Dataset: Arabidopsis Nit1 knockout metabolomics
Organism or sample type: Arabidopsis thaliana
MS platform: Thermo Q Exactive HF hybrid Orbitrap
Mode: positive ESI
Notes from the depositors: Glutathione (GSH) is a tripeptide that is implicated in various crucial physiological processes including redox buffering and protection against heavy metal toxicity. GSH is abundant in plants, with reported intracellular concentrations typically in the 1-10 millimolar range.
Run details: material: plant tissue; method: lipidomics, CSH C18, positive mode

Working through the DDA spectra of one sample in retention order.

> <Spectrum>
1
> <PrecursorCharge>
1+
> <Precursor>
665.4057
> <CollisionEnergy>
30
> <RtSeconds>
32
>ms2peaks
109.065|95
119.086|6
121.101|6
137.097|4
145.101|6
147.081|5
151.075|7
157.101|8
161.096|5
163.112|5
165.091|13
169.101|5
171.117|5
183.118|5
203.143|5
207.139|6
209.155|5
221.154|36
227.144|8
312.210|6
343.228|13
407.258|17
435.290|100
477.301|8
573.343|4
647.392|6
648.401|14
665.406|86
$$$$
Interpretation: Tentative composition C40H57O8+. Confidence 0.50.
Peak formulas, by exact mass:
- 109.065: C7H9O+
- 119.086: C9H11+
- 121.101: C9H13+
- 137.097: C9H13O+
- 145.101: C11H13+
- 147.081: C10H11O+
- 151.075: C9H11O2+
- 157.101: C12H13+
- 161.096: C11H13O+
- 163.112: C11H15O+
- 165.091: C10H13O2+
- 169.101: C13H13+
- 171.117: C13H15+
- 183.118: C14H15+
- 203.143: C14H19O+
- 207.139: C13H19O2+
- 209.155: C13H21O2+
- 221.154: C14H21O2+
- 227.144: C16H19O+
- 343.228: C22H31O3+
- 407.258: C27H35O3+
- 435.290: C29H39O3+
- 477.301: C31H41O4+ (loss of C9H16O4)
- 573.343: C33H49O8+ (loss of C7H8)
- 648.401: C40H56O7+•
- 665.406: precursor

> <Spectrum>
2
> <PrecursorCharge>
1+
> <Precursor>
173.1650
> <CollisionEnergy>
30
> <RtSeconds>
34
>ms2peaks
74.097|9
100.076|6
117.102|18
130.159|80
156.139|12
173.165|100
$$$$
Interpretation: Ion C9H21N2O+, likely [M+H]+ of C9H20N2O; structure open. Confidence 0.99.
Ranked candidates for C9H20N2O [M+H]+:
- 1,1-dibutylurea, CCCCN(CCCC)C(N)=O: 0.46
- something else: 0.54
Peak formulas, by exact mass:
- 74.097: C4H12N+ (loss of C5H9NO)
- 100.076: C5H10NO+ (loss of C4H11N)
- 117.102: C5H13N2O+ (loss of C4H8)
- 130.159: C8H20N+ (loss of HNCO)
- 156.139: C9H18NO+ (loss of NH3)
- 173.165: precursor

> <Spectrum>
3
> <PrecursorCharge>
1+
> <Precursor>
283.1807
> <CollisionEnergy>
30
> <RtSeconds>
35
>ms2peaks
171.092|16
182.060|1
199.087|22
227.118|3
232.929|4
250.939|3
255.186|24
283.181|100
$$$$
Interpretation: Tentative composition C18H23N2O+. Confidence 0.65.
Ranked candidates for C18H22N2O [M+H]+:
- 1-cyclohexyl-2-(5H-imidazo[5,1-a]isoindol-5-yl)ethanol, OC(CC1c2ccccc2-c2cncn21)C1CCCCC1: 0.08
- (4-aminoquinolin-2-yl)-(4-ethylcyclohexyl)methanone, CCC1CCC(C(=O)c2cc(N)c3ccccc3n2)CC1: 0.04
- something else: 0.88
Peak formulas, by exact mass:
- 171.092: C11H11N2+ (loss of C7H12O)
- 182.060: C12H8NO+ (loss of C6H15N)
- 199.087: C12H11N2O+ (loss of C6H12)
- 227.118: C14H15N2O+ (loss of C4H8)
- 255.186: C17H23N2+ (loss of CO)
- 283.181: precursor

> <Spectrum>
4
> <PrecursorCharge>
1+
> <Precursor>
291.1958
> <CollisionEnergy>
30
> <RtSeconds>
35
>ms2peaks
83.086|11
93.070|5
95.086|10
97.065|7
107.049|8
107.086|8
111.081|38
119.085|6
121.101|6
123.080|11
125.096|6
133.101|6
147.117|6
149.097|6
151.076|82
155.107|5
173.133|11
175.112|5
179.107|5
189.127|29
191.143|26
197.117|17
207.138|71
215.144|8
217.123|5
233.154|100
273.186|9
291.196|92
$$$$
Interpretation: The ion is C18H27O3+. Confidence 0.99.
Peak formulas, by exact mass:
- 83.086: C6H11+
- 93.070: C7H9+ (loss of C11H18O3)
- 95.086: C7H11+ (loss of C11H16O3)
- 97.065: C6H9O+ (loss of C12H18O2)
- 107.049: C7H7O+ (loss of C11H20O2)
- 107.086: C8H11+ (loss of C10H16O3)
- 111.081: C7H11O+ (loss of C11H16O2)
- 119.085: C9H11+ (loss of C9H16O3)
- 121.101: C9H13+ (loss of C9H14O3)
- 123.080: C8H11O+ (loss of C10H16O2)
- 125.096: C8H13O+ (loss of C10H14O2)
- 133.101: C10H13+ (loss of C8H14O3)
- 147.117: C11H15+ (loss of C7H12O3)
- 149.097: C10H13O+ (loss of C8H14O2)
- 151.076: C9H11O2+ (loss of C9H16O)
- 155.107: C9H15O2+ (loss of C9H12O)
- 173.133: C13H17+ (loss of C5H10O3)
- 175.112: C12H15O+ (loss of C6H12O2)
- 179.107: C11H15O2+ (loss of C7H12O)
- 189.127: C13H17O+ (loss of C5H10O2)
- 191.143: C13H19O+ (loss of C5H8O2)
- 197.117: C11H17O3+ (loss of C7H10)
- 207.138: C13H19O2+ (loss of C5H8O)
- 215.144: C15H19O+ (loss of C3H8O2)
- 217.123: C14H17O2+ (loss of C4H10O)
- 233.154: C15H21O2+ (loss of C3H6O)
- 273.186: C18H25O2+ (loss of H2O)
- 291.196: precursor

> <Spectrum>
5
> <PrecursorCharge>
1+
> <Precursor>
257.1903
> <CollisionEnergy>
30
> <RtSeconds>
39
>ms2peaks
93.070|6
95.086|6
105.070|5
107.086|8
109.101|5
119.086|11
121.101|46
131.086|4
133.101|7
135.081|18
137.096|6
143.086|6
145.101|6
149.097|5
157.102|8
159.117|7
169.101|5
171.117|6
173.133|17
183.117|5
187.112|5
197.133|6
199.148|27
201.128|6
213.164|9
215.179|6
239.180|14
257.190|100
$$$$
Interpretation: The ion is C18H25O+. Confidence 1.00.
Peak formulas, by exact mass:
- 93.070: C7H9+ (loss of C11H16O)
- 95.086: C7H11+ (loss of C11H14O)
- 105.070: C8H9+ (loss of C10H16O)
- 107.086: C8H11+ (loss of C10H14O)
- 109.101: C8H13+ (loss of C10H12O)
- 119.086: C9H11+ (loss of C9H14O)
- 121.101: C9H13+ (loss of C9H12O)
- 131.086: C10H11+ (loss of C8H14O)
- 133.101: C10H13+ (loss of C8H12O)
- 135.081: C9H11O+ (loss of C9H14)
- 137.096: C9H13O+ (loss of C9H12)
- 143.086: C11H11+ (loss of C7H14O)
- 145.101: C11H13+ (loss of C7H12O)
- 149.097: C10H13O+ (loss of C8H12)
- 157.102: C12H13+ (loss of C6H12O)
- 159.117: C12H15+ (loss of C6H10O)
- 169.101: C13H13+ (loss of C5H12O)
- 171.117: C13H15+ (loss of C5H10O)
- 173.133: C13H17+ (loss of C5H8O)
- 183.117: C14H15+ (loss of C4H10O)
- 187.112: C13H15O+ (loss of C5H10)
- 197.133: C15H17+ (loss of C3H8O)
- 199.148: C15H19+ (loss of C3H6O)
- 201.128: C14H17O+ (loss of C4H8)
- 213.164: C16H21+ (loss of C2H4O)
- 215.179: C16H23+ (loss of C2H2O)
- 239.180: C18H23+ (loss of H2O)
- 257.190: precursor

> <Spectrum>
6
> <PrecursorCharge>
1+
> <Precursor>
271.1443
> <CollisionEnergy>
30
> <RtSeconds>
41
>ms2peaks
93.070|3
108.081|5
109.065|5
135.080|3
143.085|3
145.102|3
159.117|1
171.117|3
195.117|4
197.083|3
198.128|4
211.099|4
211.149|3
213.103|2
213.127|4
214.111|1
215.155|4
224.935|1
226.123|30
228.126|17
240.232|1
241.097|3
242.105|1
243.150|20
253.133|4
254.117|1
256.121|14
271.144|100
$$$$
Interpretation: Ion C16H19N2O2+, likely [M+H]+ of C16H18N2O2; structure open. Confidence 0.94.
Peak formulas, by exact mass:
- 93.070: C7H9+ (loss of C9H10N2O2)
- 108.081: C7H10N+ (loss of C9H9NO2)
- 109.065: C7H9O+ (loss of C9H10N2O)
- 135.080: C9H11O+ (loss of C7H8N2O)
- 143.085: C11H11+ (loss of C5H8N2O2)
- 145.102: C11H13+ (loss of C5H6N2O2)
- 159.117: C12H15+ (loss of C4H4N2O2)
- 171.117: C13H15+ (loss of C3H4N2O2)
- 195.117: C15H15+ (loss of CH4N2O2)
- 198.128: C14H16N+ (loss of C2H3NO2)
- 211.099: C14H13NO+•
- 213.103: C13H13N2O+ (loss of C3H6O)
- 213.127: C15H17O+ (loss of CH2N2O)
- 215.155: C14H19N2+ (loss of C2O2)
- 226.123: C15H16NO+ (loss of CH3NO)
- 228.126: C14H16N2O+•
- 241.097: C14H13N2O2+ (loss of C2H6)
- 243.150: C15H19N2O+ (loss of CO)
- 253.133: C16H17N2O+ (loss of H2O)
- 254.117: C16H16NO2+ (loss of NH3)
- 256.121: C15H16N2O2+•
- 271.144: precursor

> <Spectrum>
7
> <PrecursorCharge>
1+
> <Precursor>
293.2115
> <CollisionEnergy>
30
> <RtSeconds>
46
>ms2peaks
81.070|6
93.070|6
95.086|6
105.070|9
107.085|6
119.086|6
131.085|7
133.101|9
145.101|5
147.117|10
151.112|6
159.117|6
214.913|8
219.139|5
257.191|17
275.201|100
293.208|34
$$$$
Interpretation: Ion C18H29O3+, likely [M+H]+ of C18H28O3; structure open. Confidence 0.83.
Ranked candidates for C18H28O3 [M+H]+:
- 10-OPDA, CCC=CCC1C=CC(=O)C1CCCCCCCC(=O)O: 0.11
- 8-[3-oxo-2-[(E)-pent-2-enyl]cyclopenten-1-yl]octanoic acid, CCC=CCC1=C(CCCCCCCC(=O)O)CCC1=O: 0.11
- something else: 0.78
Peak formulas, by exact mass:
- 81.070: C6H9+
- 93.070: C7H9+
- 95.086: C7H11+ (loss of C11H18O3)
- 105.070: C8H9+ (loss of C10H20O3)
- 107.085: C8H11+ (loss of C10H18O3)
- 119.086: C9H11+ (loss of C9H18O3)
- 131.085: C10H11+ (loss of C8H18O3)
- 133.101: C10H13+ (loss of C8H16O3)
- 145.101: C11H13+ (loss of C7H16O3)
- 147.117: C11H15+ (loss of C7H14O3)
- 151.112: C10H15O+ (loss of C8H14O2)
- 159.117: C12H15+ (loss of C6H14O3)
- 219.139: C14H19O2+ (loss of C4H10O)
- 257.191: C18H25O+ (loss of 2 H2O)
- 275.201: C18H27O2+ (loss of H2O)

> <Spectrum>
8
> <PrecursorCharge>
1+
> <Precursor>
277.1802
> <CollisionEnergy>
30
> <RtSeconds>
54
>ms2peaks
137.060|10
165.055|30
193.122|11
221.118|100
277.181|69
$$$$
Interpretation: The ion is C17H25O3+. Confidence 1.00.
Peak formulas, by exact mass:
- 137.060: C8H9O2+ (loss of C9H16O)
- 165.055: C9H9O3+ (loss of C8H16)
- 193.122: C12H17O2+ (loss of C5H8O)
- 221.118: C13H17O3+ (loss of C4H8)
- 277.181: precursor

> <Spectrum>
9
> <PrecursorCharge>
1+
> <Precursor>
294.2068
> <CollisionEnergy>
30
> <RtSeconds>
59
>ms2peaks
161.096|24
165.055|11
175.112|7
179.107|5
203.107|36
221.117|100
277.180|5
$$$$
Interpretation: The ion is C17H28NO3+. Confidence 1.00.
Peak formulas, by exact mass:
- 161.096: C11H13O+ (loss of C6H15NO2)
- 165.055: C9H9O3+ (loss of C8H19N)
- 175.112: C12H15O+ (loss of C5H13NO2)
- 179.107: C11H15O2+ (loss of C6H13NO)
- 221.117: C13H17O3+ (loss of C4H11N)
- 277.180: C17H25O3+ (loss of NH3)

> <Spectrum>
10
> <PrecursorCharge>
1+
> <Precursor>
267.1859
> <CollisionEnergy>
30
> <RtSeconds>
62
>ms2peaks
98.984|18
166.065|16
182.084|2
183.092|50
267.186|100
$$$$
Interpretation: Ion C18H23N2+, likely [M+H]+ of C18H22N2; structure open. Confidence 0.91.
Ranked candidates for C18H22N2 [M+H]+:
- CC(C)CC(C)N=C1C=CC(=Nc2ccccc2)C=C1: 0.30
- N-(4-methylpentan-2-yl)-9H-carbazol-3-amine, CC(C)CC(C)Nc1ccc2[nH]c3ccccc3c2c1: 0.19
- CC(C)CC(C)N=C1C=CC(=N)C(c2ccccc2)=C1: 0.07
- CCC(C)C(C)N=C1C=CC(=Nc2ccccc2)C=C1: 0.04
- something else: 0.40
Peak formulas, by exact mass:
- 166.065: C12H8N+ (loss of C6H15N)
- 183.092: C12H11N2+ (loss of C6H12)
- 267.186: precursor

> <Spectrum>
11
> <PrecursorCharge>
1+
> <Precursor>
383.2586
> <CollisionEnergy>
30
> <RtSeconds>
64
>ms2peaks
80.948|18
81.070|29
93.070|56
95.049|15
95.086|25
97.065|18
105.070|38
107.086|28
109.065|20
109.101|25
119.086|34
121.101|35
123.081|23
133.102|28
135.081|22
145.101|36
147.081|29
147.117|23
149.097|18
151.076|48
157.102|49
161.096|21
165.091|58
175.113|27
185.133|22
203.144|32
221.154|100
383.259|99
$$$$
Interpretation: The ion is C25H35O3+. Confidence 1.00.
Peak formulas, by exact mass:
- 81.070: C6H9+
- 93.070: C7H9+
- 95.049: C6H7O+
- 95.086: C7H11+
- 97.065: C6H9O+
- 105.070: C8H9+
- 107.086: C8H11+
- 109.065: C7H9O+
- 109.101: C8H13+
- 119.086: C9H11+
- 121.101: C9H13+
- 123.081: C8H11O+
- 133.102: C10H13+
- 135.081: C9H11O+
- 145.101: C11H13+
- 147.081: C10H11O+
- 147.117: C11H15+
- 149.097: C10H13O+
- 151.076: C9H11O2+
- 157.102: C12H13+
- 161.096: C11H13O+
- 165.091: C10H13O2+
- 185.133: C14H17+ (loss of C11H18O3)
- 203.144: C14H19O+ (loss of C11H16O2)
- 221.154: C14H21O2+ (loss of C11H14O)
- 383.259: precursor

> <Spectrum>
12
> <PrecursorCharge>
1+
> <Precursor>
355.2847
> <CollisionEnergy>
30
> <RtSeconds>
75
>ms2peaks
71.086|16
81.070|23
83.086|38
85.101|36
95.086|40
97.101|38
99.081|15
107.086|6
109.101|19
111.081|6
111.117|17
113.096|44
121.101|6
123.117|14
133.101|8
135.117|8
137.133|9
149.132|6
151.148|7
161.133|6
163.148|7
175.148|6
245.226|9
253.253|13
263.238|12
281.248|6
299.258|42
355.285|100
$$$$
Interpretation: The ion is C21H39O4+. Confidence 1.00.
Peak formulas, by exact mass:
- 71.086: C5H11+
- 81.070: C6H9+
- 83.086: C6H11+
- 85.101: C6H13+
- 95.086: C7H11+
- 97.101: C7H13+
- 99.081: C6H11O+
- 107.086: C8H11+
- 109.101: C8H13+
- 111.081: C7H11O+
- 111.117: C8H15+
- 113.096: C7H13O+
- 121.101: C9H13+
- 123.117: C9H15+
- 133.101: C10H13+
- 135.117: C10H15+
- 137.133: C10H17+
- 149.132: C11H17+
- 151.148: C11H19+
- 161.133: C12H17+ (loss of C9H22O4)
- 163.148: C12H19+ (loss of C9H20O4)
- 175.148: C13H19+ (loss of C8H20O4)
- 245.226: C18H29+ (loss of C3H10O4)
- 253.253: C17H33O+ (loss of C4H6O3)
- 263.238: C18H31O+ (loss of C3H8O3)
- 281.248: C18H33O2+ (loss of C3H6O2)
- 299.258: C18H35O3+ (loss of C3H4O)
- 355.285: precursor

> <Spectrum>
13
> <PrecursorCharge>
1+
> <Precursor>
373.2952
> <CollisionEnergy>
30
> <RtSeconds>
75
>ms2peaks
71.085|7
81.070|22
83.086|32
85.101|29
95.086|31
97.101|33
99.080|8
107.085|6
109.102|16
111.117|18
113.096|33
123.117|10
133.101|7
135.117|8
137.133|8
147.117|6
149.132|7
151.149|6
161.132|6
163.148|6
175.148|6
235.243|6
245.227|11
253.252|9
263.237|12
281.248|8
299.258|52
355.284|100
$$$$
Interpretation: The ion is C21H41O5+. Confidence 1.00.
Peak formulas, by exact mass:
- 71.085: C5H11+
- 81.070: C6H9+
- 83.086: C6H11+
- 85.101: C6H13+
- 95.086: C7H11+
- 97.101: C7H13+
- 99.080: C6H11O+
- 107.085: C8H11+
- 109.102: C8H13+
- 111.117: C8H15+
- 113.096: C7H13O+
- 123.117: C9H15+
- 133.101: C10H13+
- 135.117: C10H15+
- 137.133: C10H17+
- 147.117: C11H15+
- 149.132: C11H17+
- 151.149: C11H19+
- 161.132: C12H17+
- 163.148: C12H19+
- 175.148: C13H19+ (loss of C8H22O5)
- 235.243: C17H31+ (loss of C4H10O5)
- 245.227: C18H29+ (loss of C3H12O5)
- 253.252: C17H33O+ (loss of C4H8O4)
- 263.237: C18H31O+ (loss of C3H10O4)
- 281.248: C18H33O2+ (loss of C3H8O3)
- 299.258: C18H35O3+ (loss of C3H6O2)
- 355.284: C21H39O4+ (loss of H2O)

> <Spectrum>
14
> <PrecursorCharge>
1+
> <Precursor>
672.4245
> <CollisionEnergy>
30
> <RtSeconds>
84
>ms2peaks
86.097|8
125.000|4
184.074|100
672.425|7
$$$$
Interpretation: The ion is C35H63NO9P+. Confidence 0.96.
Peak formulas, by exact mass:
- 86.097: C5H12N+
- 125.000: C2H6O4P+
- 184.074: C5H15NO4P+
- 672.425: precursor

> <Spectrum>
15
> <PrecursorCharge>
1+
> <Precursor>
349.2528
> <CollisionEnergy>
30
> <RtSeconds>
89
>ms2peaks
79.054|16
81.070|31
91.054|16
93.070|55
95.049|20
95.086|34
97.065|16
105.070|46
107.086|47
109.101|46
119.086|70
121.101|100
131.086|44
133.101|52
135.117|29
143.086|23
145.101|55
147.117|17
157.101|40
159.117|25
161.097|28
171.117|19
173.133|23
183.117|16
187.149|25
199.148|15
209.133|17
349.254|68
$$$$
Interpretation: The ion is C25H33O+. Confidence 0.91.
Ranked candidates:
- CC(C=O)=CC=CC=C(C)C=CC=C(C)C=CC1C(C)=CC(O)CC1(C)C as [M+H-H2O]+: 0.09
- CC(C=O)=CC=CC=C(C)C=CC=C(C)C=CC1C(C)=CC=CC1(C)C as [M+H]+ (in silico): 0.04
- CC(C)=CC=CC(C)=CC=CC(C)=CC=CC=C(C)C=CC=C(C)C=O as [M+H]+ (in silico): 0.03
- something else: 0.84
Peak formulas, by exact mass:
- 79.054: C6H7+
- 81.070: C6H9+
- 91.054: C7H7+
- 93.070: C7H9+
- 95.049: C6H7O+
- 95.086: C7H11+
- 97.065: C6H9O+
- 105.070: C8H9+
- 107.086: C8H11+
- 109.101: C8H13+
- 119.086: C9H11+
- 121.101: C9H13+
- 131.086: C10H11+
- 133.101: C10H13+
- 135.117: C10H15+
- 143.086: C11H11+
- 145.101: C11H13+
- 147.117: C11H15+
- 157.101: C12H13+ (loss of C13H20O)
- 159.117: C12H15+ (loss of C13H18O)
- 161.097: C11H13O+ (loss of C14H20)
- 171.117: C13H15+ (loss of C12H18O)
- 173.133: C13H17+ (loss of C12H16O)
- 183.117: C14H15+ (loss of C11H18O)
- 187.149: C14H19+ (loss of C11H14O)
- 199.148: C15H19+ (loss of C10H14O)
- 209.133: C16H17+ (loss of C9H16O)
- 349.254: precursor

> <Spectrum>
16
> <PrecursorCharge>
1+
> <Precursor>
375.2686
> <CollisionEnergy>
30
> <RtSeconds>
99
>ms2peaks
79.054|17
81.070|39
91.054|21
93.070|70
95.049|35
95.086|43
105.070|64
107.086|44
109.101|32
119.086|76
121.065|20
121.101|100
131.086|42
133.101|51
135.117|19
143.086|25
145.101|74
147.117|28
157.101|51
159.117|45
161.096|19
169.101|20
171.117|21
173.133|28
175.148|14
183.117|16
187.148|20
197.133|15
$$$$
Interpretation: Tentative composition C27H35O+. Confidence 0.74.
Peak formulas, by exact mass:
- 79.054: C6H7+
- 81.070: C6H9+
- 91.054: C7H7+
- 93.070: C7H9+
- 95.049: C6H7O+
- 95.086: C7H11+
- 105.070: C8H9+
- 107.086: C8H11+
- 109.101: C8H13+
- 119.086: C9H11+
- 121.065: C8H9O+
- 121.101: C9H13+
- 131.086: C10H11+
- 133.101: C10H13+
- 135.117: C10H15+
- 143.086: C11H11+
- 145.101: C11H13+
- 147.117: C11H15+
- 157.101: C12H13+
- 159.117: C12H15+
- 161.096: C11H13O+
- 169.101: C13H13+
- 171.117: C13H15+
- 173.133: C13H17+
- 175.148: C13H19+
- 183.117: C14H15+ (loss of C13H20O)
- 187.148: C14H19+ (loss of C13H16O)
- 197.133: C15H17+ (loss of C12H18O)

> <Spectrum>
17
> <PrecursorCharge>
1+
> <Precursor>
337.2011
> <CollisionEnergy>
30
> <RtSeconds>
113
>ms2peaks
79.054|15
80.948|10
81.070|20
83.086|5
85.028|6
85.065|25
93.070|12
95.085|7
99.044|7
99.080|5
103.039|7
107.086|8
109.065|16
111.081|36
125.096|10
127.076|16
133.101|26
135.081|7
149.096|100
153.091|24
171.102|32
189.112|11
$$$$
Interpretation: Ion C19H29O5+, likely [M+H]+ of C19H28O5; structure open. Confidence 0.91.
Peak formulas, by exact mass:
- 79.054: C6H7+
- 81.070: C6H9+
- 83.086: C6H11+
- 85.028: C4H5O2+
- 85.065: C5H9O+
- 93.070: C7H9+
- 95.085: C7H11+
- 99.044: C5H7O2+
- 99.080: C6H11O+
- 103.039: C4H7O3+
- 107.086: C8H11+
- 109.065: C7H9O+
- 111.081: C7H11O+
- 125.096: C8H13O+
- 127.076: C7H11O2+
- 133.101: C10H13+
- 135.081: C9H11O+
- 149.096: C10H13O+ (loss of C9H16O4)
- 153.091: C9H13O2+ (loss of C10H16O3)
- 171.102: C9H15O3+ (loss of C10H14O2)
- 189.112: C9H17O4+ (loss of C10H12O)

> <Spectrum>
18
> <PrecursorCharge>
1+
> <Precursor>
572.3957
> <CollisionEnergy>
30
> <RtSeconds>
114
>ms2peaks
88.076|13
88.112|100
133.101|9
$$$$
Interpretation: Formula only (level 4): ion C34H54NO6+; adduct uncertain.
Peak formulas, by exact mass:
- 133.101: C10H13+

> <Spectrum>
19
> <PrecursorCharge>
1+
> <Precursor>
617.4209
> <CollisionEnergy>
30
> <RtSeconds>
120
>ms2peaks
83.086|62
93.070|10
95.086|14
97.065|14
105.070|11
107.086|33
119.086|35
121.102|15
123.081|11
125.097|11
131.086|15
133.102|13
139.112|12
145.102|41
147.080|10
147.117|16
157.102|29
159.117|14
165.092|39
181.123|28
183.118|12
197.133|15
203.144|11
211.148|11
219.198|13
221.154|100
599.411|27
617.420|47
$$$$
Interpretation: Ion C40H57O5+, likely [M+H]+ of C40H56O5; structure open. Confidence 0.86.
Peak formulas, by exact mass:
- 83.086: C6H11+
- 93.070: C7H9+
- 95.086: C7H11+
- 97.065: C6H9O+
- 105.070: C8H9+
- 107.086: C8H11+
- 119.086: C9H11+
- 121.102: C9H13+
- 123.081: C8H11O+
- 125.097: C8H13O+
- 131.086: C10H11+
- 133.102: C10H13+
- 139.112: C9H15O+
- 145.102: C11H13+
- 147.080: C10H11O+
- 147.117: C11H15+
- 157.102: C12H13+
- 159.117: C12H15+
- 165.092: C10H13O2+
- 181.123: C11H17O2+
- 197.133: C15H17+
- 203.144: C14H19O+
- 211.148: C16H19+
- 221.154: C14H21O2+
- 599.411: C40H55O4+ (loss of H2O)
- 617.420: precursor

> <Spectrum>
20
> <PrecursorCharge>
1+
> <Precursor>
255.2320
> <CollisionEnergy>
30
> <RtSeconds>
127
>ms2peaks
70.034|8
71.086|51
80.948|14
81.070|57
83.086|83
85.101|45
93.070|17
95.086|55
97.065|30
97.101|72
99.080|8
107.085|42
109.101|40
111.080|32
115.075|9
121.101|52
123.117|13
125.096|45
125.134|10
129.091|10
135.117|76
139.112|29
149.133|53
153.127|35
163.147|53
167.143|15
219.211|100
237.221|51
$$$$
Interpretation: The ion is C16H31O2+. Confidence 1.00.
Peak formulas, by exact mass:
- 71.086: C5H11+ (loss of C11H20O2)
- 81.070: C6H9+ (loss of C10H22O2)
- 83.086: C6H11+ (loss of C10H20O2)
- 85.101: C6H13+ (loss of C10H18O2)
- 93.070: C7H9+ (loss of C9H22O2)
- 95.086: C7H11+ (loss of C9H20O2)
- 97.065: C6H9O+ (loss of C10H22O)
- 97.101: C7H13+ (loss of C9H18O2)
- 99.080: C6H11O+ (loss of C10H20O)
- 107.085: C8H11+ (loss of C8H20O2)
- 109.101: C8H13+ (loss of C8H18O2)
- 111.080: C7H11O+ (loss of C9H20O)
- 115.075: C6H11O2+ (loss of C10H20)
- 121.101: C9H13+ (loss of C7H18O2)
- 123.117: C9H15+ (loss of C7H16O2)
- 125.096: C8H13O+ (loss of C8H18O)
- 125.134: C9H17+ (loss of C7H14O2)
- 129.091: C7H13O2+ (loss of C9H18)
- 135.117: C10H15+ (loss of C6H16O2)
- 139.112: C9H15O+ (loss of C7H16O)
- 153.127: C10H17O+ (loss of C6H14O)
- 167.143: C11H19O+ (loss of C5H12O)
- 219.211: C16H27+ (loss of 2 H2O)
- 237.221: C16H29O+ (loss of H2O)

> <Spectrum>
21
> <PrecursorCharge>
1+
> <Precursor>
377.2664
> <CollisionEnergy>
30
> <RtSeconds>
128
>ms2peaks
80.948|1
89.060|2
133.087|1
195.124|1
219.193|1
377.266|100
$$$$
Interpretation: [M+Na]+ of MG 18:2, C21H38O4. This ion alone may not settle the call. Confidence 0.93.

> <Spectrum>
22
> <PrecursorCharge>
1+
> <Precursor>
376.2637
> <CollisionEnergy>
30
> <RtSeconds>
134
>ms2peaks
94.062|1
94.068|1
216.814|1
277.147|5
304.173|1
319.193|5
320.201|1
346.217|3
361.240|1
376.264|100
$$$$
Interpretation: The ion is C26H34NO+. Confidence 0.98.
Peak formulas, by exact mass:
- 277.147: C19H19NO+•
- 319.193: C22H25NO+•
- 320.201: C22H26NO+ (loss of C4H8)
- 346.217: C24H28NO+ (loss of C2H6)
- 361.240: C25H31NO+•
- 376.264: precursor
